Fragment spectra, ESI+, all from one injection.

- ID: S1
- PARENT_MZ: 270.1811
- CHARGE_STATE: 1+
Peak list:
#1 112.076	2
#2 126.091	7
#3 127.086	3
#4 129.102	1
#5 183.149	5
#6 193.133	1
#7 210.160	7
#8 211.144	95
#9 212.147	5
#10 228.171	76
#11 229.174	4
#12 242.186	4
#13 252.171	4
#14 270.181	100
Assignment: C13H24N3O3+; most likely C13H23N3O3 as [M+H]+. No structure assigned. Class: Carboxylic acids and derivatives. (p = 0.87). Eluted at 1.7 min.
Candidates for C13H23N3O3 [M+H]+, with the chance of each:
- CC(=O)NCCCCC1NC(=O)C(C(C)C)NC1=O (in silico) (16%)
- not listed (84%)
Peak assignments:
- 126.091 C7H12NO+ loss of C6H12N2O2
- 183.149 C10H19N2O+ loss of C3H5NO2
- 210.160 C11H20N3O+ loss of C2H4O2
- 211.144 C11H19N2O2+ loss of C2H5NO
- 228.171 C11H22N3O2+ loss of C2H2O
- 242.186 C12H24N3O2+ loss of CO
- 252.171 C13H22N3O2+ loss of H2O
- 270.181 C13H24N3O3+ precursor

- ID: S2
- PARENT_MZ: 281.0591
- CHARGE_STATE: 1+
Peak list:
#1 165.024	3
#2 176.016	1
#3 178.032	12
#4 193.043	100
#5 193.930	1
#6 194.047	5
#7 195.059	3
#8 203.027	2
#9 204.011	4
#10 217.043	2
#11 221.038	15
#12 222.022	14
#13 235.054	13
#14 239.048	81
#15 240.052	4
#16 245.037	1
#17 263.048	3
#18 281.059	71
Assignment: C12H13N2O4S+; most likely C12H12N2O4S as [M+H]+. No structure assigned. Class: Carboxylic acids and derivatives. (p = 1.00). Eluted at 2.1 min.
Candidates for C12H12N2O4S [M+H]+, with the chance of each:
- CC(=O)NC(Cc1cc(O)c2ncsc2c1)C(=O)O (in silico) (16%)
- CC(=O)NC(Cc1ccc(O)c2ncsc12)C(=O)O (in silico) (3%)
- not listed (81%)
Peak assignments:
- 178.032 C9H8NOS+ loss of C3H5NO3
- 193.043 C9H9N2OS+ loss of C3H4O3
- 221.038 C10H9N2O2S+ loss of C2H4O2
- 222.022 C10H8NO3S+ loss of C2H5NO
- 235.054 C11H11N2O2S+ loss of CH2O2
- 239.048 C10H11N2O3S+ loss of C2H2O
- 281.059 C12H13N2O4S+ precursor

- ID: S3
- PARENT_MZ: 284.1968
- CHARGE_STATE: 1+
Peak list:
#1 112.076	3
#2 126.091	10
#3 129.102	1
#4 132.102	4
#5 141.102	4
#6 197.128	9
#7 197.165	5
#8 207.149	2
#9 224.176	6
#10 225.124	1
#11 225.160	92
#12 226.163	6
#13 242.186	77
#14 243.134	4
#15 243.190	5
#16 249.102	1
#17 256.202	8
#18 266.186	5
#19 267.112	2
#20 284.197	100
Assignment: C14H26N3O3+; most likely C14H25N3O3 as [M+H]+. No structure assigned. (p = 0.72). Eluted at 2.2 min.
Candidates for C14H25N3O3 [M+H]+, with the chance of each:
- CC(=O)NCCCCC1NC(=O)C(CC(C)C)NC1=O (in silico) (13%)
- not listed (87%)
Peak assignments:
- 126.091 C7H12NO+ loss of C7H14N2O2
- 132.102 C6H14NO2+ loss of C8H12N2O
- 197.128 C10H17N2O2+ loss of C4H9NO
- 197.165 C11H21N2O+ loss of C3H5NO2
- 224.176 C12H22N3O+ loss of C2H4O2
- 225.160 C12H21N2O2+ loss of C2H5NO
- 242.186 C12H24N3O2+ loss of C2H2O
- 256.202 C13H26N3O2+ loss of CO
- 266.186 C14H24N3O2+ loss of H2O
- 284.197 C14H26N3O3+ precursor

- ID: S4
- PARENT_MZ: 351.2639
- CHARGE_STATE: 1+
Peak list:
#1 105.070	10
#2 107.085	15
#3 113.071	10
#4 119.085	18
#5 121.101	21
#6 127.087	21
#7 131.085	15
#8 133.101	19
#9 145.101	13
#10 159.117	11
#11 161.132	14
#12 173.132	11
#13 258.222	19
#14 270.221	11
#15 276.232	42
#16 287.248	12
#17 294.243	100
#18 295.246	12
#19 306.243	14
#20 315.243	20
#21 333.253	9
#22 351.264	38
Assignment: C20H35N2O3+; most likely C20H34N2O3 as [M+H]+. No structure assigned. (p = 0.71). Eluted at 4.8 min.
Peak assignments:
- 105.070 C8H9+
- 107.085 C8H11+
- 113.071 C5H9N2O+
- 119.085 C9H11+
- 121.101 C9H13+
- 127.087 C6H11N2O+
- 131.085 C10H11+
- 133.101 C10H13+
- 145.101 C11H13+
- 159.117 C12H15+ loss of C8H20N2O3
- 161.132 C12H17+ loss of C8H18N2O3
- 173.132 C13H17+ loss of C7H18N2O3
- 258.222 C18H28N+ loss of C2H7NO3
- 270.221 C19H28N+ loss of CH7NO3
- 276.232 C18H30NO+ loss of C2H5NO2
- 287.248 C19H31N2+ loss of CH2O2 + H2O
- 294.243 C18H32NO2+ loss of C2H3NO
- 306.243 C19H32NO2+ loss of CH3NO
- 315.243 C20H31N2O+ loss of 2 H2O
- 333.253 C20H33N2O2+ loss of H2O
- 351.264 C20H35N2O3+ precursor

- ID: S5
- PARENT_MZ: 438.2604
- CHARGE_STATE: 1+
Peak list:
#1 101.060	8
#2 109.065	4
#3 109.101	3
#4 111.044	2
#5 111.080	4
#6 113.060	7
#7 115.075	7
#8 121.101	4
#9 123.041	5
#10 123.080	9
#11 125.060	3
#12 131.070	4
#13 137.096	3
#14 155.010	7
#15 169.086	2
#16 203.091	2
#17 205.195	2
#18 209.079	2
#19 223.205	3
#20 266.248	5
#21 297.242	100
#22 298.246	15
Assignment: LPE 15:1, C20H40NO7P, [M+H]+; lysophosphatidylethanolamine by its class-specific fragments. Double-bond position and branching are not determined. Eluted at 6.7 min.
Peak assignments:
- 101.060 C5H9O2+
- 113.060 C6H9O2+
- 115.075 C6H11O2+
- 121.101 C9H13+
- 155.010 C3H8O5P+
- 266.248 C17H32NO+ loss of C3H9O6P
- 297.242 C18H33O3+ loss of C2H8NO4P

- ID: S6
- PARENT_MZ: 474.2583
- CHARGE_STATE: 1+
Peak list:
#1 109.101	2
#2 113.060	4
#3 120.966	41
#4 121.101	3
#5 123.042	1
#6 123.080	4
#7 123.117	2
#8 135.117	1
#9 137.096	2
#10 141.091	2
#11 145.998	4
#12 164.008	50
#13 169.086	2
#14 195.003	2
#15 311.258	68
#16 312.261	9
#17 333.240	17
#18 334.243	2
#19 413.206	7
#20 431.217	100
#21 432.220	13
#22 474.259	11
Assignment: C21H42NNaO7P+; most likely C21H42NO7P as [M+Na]+. No structure assigned. Class: Glycerophospholipids. (p = 0.98). Eluted at 6.8 min.
Peak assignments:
- 164.008 C2H8NNaO4P+
- 311.258 C19H35O3+ loss of C2H7NNaO4P
- 333.240 C19H34NaO3+ loss of C2H8NO4P
- 413.206 C19H35NaO6P+ loss of C2H7NO
- 431.217 C19H37NaO7P+ loss of C2H5N
- 474.259 C21H42NNaO7P+ precursor

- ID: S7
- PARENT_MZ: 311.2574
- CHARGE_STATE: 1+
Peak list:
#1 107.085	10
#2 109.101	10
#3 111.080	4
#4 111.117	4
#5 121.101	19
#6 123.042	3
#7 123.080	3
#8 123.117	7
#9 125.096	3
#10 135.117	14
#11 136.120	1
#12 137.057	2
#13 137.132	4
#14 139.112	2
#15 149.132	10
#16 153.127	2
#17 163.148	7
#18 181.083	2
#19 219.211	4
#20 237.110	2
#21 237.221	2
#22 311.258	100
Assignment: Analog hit: FA 16:1 methyl ester | [M+H]+ | delta +42.0106 | +C2H2O. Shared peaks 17, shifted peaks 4. Formula C19H34O3, [M+H]+. The formula is firmer than the structure. Co-elutes with S6, which gives this ion as a fragment: possibly formed in the source. Eluted at 6.8 min.
Peak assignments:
- 107.085 C8H11+
- 109.101 C8H13+
- 111.080 C7H11O+
- 111.117 C8H15+
- 121.101 C9H13+ loss of C10H22O3
- 123.117 C9H15+ loss of C10H20O3
- 125.096 C8H13O+ loss of C11H22O2
- 135.117 C10H15+ loss of C9H20O3
- 137.132 C10H17+ loss of C9H18O3
- 139.112 C9H15O+ loss of C10H20O2
- 149.132 C11H17+ loss of C8H18O3
- 153.127 C10H17O+ loss of C9H18O2
- 163.148 C12H19+ loss of C7H16O3
- 219.211 C16H27+ loss of C3H8O3
- 237.221 C16H29O+ loss of C3H6O2
- 311.258 C19H35O3+ precursor

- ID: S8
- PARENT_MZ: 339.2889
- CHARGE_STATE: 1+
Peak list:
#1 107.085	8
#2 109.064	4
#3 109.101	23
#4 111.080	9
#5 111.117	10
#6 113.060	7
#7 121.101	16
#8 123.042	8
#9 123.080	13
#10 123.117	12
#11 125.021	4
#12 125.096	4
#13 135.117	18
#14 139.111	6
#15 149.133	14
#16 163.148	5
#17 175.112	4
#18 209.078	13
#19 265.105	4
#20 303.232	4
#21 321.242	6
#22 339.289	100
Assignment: The ion is C21H39O3+. (p = 1.00). Eluted at 7.3 min.
Peak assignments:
- 107.085 C8H11+
- 109.064 C7H9O+
- 109.101 C8H13+
- 111.080 C7H11O+
- 111.117 C8H15+
- 113.060 C6H9O2+
- 121.101 C9H13+
- 123.117 C9H15+
- 125.096 C8H13O+
- 135.117 C10H15+
- 139.111 C9H15O+
- 149.133 C11H17+ loss of C10H22O3
- 163.148 C12H19+ loss of C9H20O3
- 175.112 C12H15O+ loss of C9H24O2
- 339.289 C21H39O3+ precursor

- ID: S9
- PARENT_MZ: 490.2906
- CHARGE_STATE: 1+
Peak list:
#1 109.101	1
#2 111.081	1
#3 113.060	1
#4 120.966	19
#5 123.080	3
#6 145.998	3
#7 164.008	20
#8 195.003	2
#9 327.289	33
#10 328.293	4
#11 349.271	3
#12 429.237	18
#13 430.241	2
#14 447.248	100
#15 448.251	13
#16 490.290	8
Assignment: C22H46NNaO7P+; most likely C22H46NO7P as [M+Na]+. No structure assigned. (p = 0.95). Eluted at 7.4 min.
Peak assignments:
- 164.008 C2H8NNaO4P+
- 327.289 C20H39O3+ loss of C2H7NNaO4P
- 429.237 C20H39NaO6P+ loss of C2H7NO
- 447.248 C20H41NaO7P+ loss of C2H5N
- 490.290 C22H46NNaO7P+ precursor

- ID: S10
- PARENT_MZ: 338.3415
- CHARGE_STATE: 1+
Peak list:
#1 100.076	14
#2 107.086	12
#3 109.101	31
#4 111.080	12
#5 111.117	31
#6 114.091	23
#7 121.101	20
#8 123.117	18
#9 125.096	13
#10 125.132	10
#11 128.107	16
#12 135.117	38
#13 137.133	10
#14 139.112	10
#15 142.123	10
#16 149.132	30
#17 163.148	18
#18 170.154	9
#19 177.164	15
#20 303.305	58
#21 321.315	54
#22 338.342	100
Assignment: C22H44NO+; most likely C22H43NO as [M+H]+. No structure assigned. Class: Fatty Acyls. (p = 0.95). Eluted at 8.8 min.
Peak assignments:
- 100.076 C5H10NO+
- 107.086 C8H11+
- 109.101 C8H13+
- 111.080 C7H11O+
- 111.117 C8H15+
- 114.091 C6H12NO+
- 121.101 C9H13+
- 123.117 C9H15+
- 125.096 C8H13O+
- 125.132 C9H17+
- 128.107 C7H14NO+
- 135.117 C10H15+
- 137.133 C10H17+
- 139.112 C9H15O+ loss of C13H29N
- 142.123 C8H16NO+ loss of C14H28
- 149.132 C11H17+ loss of C11H27NO
- 163.148 C12H19+ loss of C10H25NO
- 170.154 C10H20NO+ loss of C12H24
- 177.164 C13H21+ loss of C9H23NO
- 303.305 C22H39+ loss of H2O + NH3
- 321.315 C22H41O+ loss of NH3
- 338.342 C22H44NO+ precursor

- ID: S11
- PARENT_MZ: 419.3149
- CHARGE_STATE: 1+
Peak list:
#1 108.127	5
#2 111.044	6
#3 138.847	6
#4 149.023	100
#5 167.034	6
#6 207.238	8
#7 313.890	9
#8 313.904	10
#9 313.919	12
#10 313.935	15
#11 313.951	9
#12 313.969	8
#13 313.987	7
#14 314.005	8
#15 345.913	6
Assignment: The ion is C26H43O4+. Class: Benzene and substituted derivatives. (p = 0.94). Eluted at 8.9 min.
Candidates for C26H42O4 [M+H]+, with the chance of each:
- Diisononyl phthalate, CC(C)CCCCCCOC(=O)c1ccccc1C(=O)OCCCCCCC(C)C (13%)
- Octyl decyl phthalate, CCCCCCCCCCOC(=O)c1ccccc1C(=O)OCCCCCCCC (5%)
- Dinonyl phthalate, CCCCCCCCCOC(=O)c1ccccc1C(=O)OCCCCCCCCC (4%)
- bis(2-ethylheptyl) benzene-1,2-dicarboxylate, CCCCCC(CC)COC(=O)c1ccccc1C(=O)OCC(CC)CCCCC (3%)
- not listed (75%)
Peak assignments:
- 111.044 C6H7O2+
- 149.023 C8H5O3+
- 167.034 C8H7O4+

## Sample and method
Sample origin: Streptomyces sp.
Instrument: Q Exactive
Method: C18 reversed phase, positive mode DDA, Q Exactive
Time: 14 days
Medium: ISP-2 agar
Extract: methanol
Material: culture extract
Project: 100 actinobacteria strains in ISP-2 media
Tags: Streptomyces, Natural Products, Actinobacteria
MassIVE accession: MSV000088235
